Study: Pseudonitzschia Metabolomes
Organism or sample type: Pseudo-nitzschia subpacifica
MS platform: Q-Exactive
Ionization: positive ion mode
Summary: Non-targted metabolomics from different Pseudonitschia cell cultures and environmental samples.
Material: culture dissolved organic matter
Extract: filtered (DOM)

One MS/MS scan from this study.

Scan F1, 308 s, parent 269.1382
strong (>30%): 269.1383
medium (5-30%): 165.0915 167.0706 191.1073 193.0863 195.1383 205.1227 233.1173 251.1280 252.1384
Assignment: Fragments: 251.1280 C14H19O4+, 195.1383 C12H19O2+, 167.0706 C9H11O3+, 165.0915 C10H13O2+. The ion is C14H21O5+. (p = 0.99)
